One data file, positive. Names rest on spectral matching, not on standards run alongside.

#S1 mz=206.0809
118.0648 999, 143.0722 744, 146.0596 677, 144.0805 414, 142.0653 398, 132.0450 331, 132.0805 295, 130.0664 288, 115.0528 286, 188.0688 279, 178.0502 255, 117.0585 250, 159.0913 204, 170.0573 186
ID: [M+H]+ of C11H11NO3. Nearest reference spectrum Indolelactic acid, O=C(O)C(O)Cc1c[nH]c2ccccc12; the fit is partial, so an isomer is as likely. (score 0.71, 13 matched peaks). tR 80 s.
Peaks: 188.0688 C11H10NO2+ | 146.0596 C9H8NO+ | 144.0805 C10H10N+ | 142.0653 C10H8N+ | 132.0805 C9H10N+ | 132.0450 C8H6NO+ | 118.0648 C8H8N+ | 115.0528 C9H7+

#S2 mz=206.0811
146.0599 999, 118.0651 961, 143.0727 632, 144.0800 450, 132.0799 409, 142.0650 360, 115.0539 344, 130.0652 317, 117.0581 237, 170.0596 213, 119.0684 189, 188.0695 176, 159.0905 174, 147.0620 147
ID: Tentative: Indolelactic acid (C11H11NO3, [M+H]+), O=C(O)C(O)Cc1c[nH]c2ccccc12, or a close isomer. tR 75 s.
Peaks: 188.0695 C11H10NO2+ | 170.0596 C11H8NO+ | 146.0599 C9H8NO+ | 144.0800 C10H10N+ | 142.0650 C10H8N+ | 132.0799 C9H10N+ | 130.0652 C9H8N+ | 118.0651 C8H8N+ | 115.0539 C9H7+

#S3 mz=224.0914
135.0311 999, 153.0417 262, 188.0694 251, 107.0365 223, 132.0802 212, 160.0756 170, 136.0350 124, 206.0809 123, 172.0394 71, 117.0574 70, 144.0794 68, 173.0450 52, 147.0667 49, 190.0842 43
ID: Ion C11H14NO4+, likely [M+H]+ of C11H13NO4; structure open. tR 74 s.
Peaks: 206.0809 C11H12NO3+ | 188.0694 C11H10NO2+ | 172.0394 C10H6NO2+ | 160.0756 C10H10NO+ | 144.0794 C10H10N+ | 132.0802 C9H10N+

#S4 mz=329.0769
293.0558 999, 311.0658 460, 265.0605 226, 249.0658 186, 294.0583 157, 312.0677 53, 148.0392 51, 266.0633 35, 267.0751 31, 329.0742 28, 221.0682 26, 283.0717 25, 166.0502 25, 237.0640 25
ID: Ion C16H13N2O6+, likely [M+H]+ of C16H12N2O6; structure open. tR 80 s.
Peaks: 329.0742 C16H13N2O6+ precursor | 311.0658 C16H11N2O5+ | 293.0558 C16H9N2O4+ | 265.0605 C15H9N2O3+ | 249.0658 C15H9N2O2+ | 148.0392 C8H6NO2+
Candidates for C16H12N2O6 [M+H]+, with the chance of each: Actinocin, Cc1c2oc3c(C)ccc(C(=O)O)c3nc-2c(C(=O)O)c(N)c1=O 0.11 | other 0.89

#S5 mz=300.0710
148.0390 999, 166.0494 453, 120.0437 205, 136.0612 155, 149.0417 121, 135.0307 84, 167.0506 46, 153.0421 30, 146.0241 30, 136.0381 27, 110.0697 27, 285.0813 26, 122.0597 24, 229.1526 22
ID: Ion C12H14NO8+, likely [M+H]+ of C12H13NO8; structure open. tR 76 s.
Peaks: 166.0494 C8H8NO3+ | 148.0390 C8H6NO2+ | 136.0612 C4H10NO4+ | 120.0437 C7H6NO+

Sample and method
Listed for the study as a whole: Homo sapiens, Rattus norvegicus
MS platform: maXis
Preparation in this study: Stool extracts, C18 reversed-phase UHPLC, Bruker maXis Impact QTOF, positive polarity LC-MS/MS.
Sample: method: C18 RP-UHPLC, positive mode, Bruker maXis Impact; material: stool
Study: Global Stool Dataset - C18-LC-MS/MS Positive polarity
